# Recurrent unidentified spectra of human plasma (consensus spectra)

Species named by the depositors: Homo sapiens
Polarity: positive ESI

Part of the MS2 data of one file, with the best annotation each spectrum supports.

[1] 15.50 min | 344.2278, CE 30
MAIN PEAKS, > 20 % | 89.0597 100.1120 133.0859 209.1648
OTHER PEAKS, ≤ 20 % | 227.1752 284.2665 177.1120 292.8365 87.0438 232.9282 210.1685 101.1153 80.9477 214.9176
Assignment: Ion formula C14H34NO8+; adduct and structure open. Confidence 0.96.

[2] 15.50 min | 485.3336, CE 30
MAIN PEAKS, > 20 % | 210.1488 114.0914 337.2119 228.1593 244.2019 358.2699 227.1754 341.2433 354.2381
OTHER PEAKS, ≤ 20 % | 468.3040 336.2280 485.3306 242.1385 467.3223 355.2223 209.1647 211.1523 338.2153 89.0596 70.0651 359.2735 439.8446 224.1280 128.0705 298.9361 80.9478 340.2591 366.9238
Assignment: C24H45N4O6+; most likely C24H44N4O6 as [M+H]+. No structure assigned. Likely class: Fatty Acyls. Confidence 0.95.

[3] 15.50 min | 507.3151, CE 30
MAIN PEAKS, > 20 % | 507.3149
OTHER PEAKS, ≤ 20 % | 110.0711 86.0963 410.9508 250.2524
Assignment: C24H44N4NaO6+; most likely C24H44N4O6 as [M+Na]+. No structure assigned. This ion alone may not settle the call. Confidence 0.91.

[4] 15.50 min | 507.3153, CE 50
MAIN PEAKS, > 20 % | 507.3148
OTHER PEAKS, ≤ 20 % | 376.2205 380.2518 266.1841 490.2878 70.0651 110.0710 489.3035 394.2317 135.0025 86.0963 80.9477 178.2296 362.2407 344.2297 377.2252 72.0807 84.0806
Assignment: C24H44N4NaO6+; most likely C24H44N4O6 as [M+Na]+. No structure assigned. This ion alone may not settle the call. Confidence 0.91.

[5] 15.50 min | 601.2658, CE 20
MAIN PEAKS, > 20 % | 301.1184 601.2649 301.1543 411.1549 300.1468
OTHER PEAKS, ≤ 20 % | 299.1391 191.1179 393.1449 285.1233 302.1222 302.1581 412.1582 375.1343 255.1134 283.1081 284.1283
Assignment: C33H37N4O7+; most likely C33H36N4O7 as [M+H]+. No structure assigned. Likely class: Tetrapyrroles and derivatives. Confidence 0.94.

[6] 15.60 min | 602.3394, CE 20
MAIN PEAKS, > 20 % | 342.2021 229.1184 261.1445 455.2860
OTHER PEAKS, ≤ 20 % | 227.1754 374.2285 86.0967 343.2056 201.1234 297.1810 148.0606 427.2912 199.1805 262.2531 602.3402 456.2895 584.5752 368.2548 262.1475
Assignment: C27H48N5O10+; most likely C27H47N5O10 as [M+H]+. No structure assigned. Confidence 0.99.

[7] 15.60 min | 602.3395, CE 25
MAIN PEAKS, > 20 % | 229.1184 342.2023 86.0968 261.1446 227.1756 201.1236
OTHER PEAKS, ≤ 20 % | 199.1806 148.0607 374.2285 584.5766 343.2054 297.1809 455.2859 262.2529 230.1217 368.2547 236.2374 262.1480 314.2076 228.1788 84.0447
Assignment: C27H48N5O10+; most likely C27H47N5O10 as [M+H]+. No structure assigned. Confidence 0.99.

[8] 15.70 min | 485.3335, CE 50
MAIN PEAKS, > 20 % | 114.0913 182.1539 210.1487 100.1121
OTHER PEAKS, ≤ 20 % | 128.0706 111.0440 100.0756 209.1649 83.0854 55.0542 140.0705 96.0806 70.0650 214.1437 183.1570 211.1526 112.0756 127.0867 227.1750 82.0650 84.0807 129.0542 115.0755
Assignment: Ion formula C24H45N4O6+; adduct and structure open. Confidence 0.98.

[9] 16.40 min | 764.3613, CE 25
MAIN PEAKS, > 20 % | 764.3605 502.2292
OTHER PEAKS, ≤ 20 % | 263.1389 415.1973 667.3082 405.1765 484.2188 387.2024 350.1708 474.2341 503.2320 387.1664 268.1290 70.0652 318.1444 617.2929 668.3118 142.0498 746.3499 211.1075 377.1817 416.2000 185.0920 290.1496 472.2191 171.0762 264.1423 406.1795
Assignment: C38H50N7O10+; most likely C38H49N7O10 as [M+H]+. No structure assigned. Likely class: Polypeptides. Confidence 0.99.

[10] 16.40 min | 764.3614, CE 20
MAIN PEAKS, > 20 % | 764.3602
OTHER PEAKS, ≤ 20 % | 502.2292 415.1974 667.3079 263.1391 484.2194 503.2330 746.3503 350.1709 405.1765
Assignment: C38H50N7O10+; most likely C38H49N7O10 as [M+H]+. No structure assigned. Likely class: Polypeptides. Confidence 0.96.

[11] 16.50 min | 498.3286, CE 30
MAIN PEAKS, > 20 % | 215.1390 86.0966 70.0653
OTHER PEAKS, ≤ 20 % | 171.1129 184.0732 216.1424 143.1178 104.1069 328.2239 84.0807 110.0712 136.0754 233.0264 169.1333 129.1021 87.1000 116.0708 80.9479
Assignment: C24H44N5O6+; most likely C24H43N5O6 as [M+H]+. No structure assigned. Confidence 0.96.

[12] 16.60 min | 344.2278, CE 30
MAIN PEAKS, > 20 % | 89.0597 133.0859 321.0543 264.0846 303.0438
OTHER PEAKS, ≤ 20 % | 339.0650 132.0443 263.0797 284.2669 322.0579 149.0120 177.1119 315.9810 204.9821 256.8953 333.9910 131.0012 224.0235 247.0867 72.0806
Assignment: C14H30O8, seen as [M+NH4]+; assigned to heptaethylene glycol, OCCOCCOCCOCCOCCOCCOCCO. Confidence 1.00.
Possible structures for C14H30O8 [M+NH4]+ (probability): heptaethylene glycol, OCCOCCOCCOCCOCCOCCOCCO, p=100%; not listed, p=0%

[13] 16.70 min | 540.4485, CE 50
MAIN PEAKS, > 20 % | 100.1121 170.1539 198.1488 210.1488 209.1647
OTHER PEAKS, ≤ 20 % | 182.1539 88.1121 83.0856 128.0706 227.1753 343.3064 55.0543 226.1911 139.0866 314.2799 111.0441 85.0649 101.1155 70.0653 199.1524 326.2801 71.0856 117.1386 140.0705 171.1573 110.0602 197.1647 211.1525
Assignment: C29H58N5O4+; most likely C29H57N5O4 as [M+H]+. No structure assigned. Confidence 0.93.

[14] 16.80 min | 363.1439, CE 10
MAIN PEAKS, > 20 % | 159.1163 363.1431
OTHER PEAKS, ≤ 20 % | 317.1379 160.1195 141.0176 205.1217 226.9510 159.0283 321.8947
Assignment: Ion formula C19H23O7+; adduct and structure open. Confidence 0.98.

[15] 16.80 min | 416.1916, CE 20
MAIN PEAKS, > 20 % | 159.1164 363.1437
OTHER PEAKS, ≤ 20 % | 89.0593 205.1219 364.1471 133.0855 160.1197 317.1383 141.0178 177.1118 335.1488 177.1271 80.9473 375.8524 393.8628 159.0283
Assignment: C19H30NO9+; most likely C19H26O9 as [M+NH4]+. No structure assigned. Confidence 0.95.

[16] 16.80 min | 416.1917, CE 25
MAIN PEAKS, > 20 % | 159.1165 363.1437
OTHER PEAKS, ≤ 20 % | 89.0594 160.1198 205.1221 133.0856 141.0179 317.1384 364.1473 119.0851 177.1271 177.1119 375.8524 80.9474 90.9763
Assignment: C19H30NO9+; most likely C19H26O9 as [M+NH4]+. No structure assigned. Confidence 0.98.

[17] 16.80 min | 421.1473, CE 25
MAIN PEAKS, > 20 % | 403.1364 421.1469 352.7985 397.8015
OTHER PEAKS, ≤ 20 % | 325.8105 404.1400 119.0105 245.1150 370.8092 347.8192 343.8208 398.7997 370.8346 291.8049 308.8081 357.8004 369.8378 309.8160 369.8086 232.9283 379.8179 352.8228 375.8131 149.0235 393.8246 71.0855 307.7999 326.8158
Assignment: C19H26NaO9+; most likely C19H26O9 as [M+Na]+. No structure assigned. This ion alone may not settle the call. Confidence 0.93.

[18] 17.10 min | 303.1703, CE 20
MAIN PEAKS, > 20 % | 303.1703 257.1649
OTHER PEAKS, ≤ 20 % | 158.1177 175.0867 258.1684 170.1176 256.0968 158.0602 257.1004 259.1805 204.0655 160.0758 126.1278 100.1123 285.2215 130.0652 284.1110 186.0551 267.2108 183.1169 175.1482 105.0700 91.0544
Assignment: C17H23N2O3+; most likely C17H22N2O3 as [M+H]+. No structure assigned. Confidence 0.91.

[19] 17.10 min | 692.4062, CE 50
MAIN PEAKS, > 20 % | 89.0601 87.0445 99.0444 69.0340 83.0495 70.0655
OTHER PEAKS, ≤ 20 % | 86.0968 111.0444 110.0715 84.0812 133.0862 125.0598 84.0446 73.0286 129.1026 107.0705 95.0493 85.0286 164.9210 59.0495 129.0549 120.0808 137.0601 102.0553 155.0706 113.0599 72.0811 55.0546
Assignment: Ion formula C30H62NO16+; adduct and structure open. Confidence 0.95.

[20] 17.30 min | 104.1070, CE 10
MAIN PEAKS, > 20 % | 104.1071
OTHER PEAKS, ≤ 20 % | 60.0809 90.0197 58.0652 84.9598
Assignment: Ion formula C5H14NO+; adduct and structure open. Likely class: Organonitrogen compounds. Confidence 1.00.
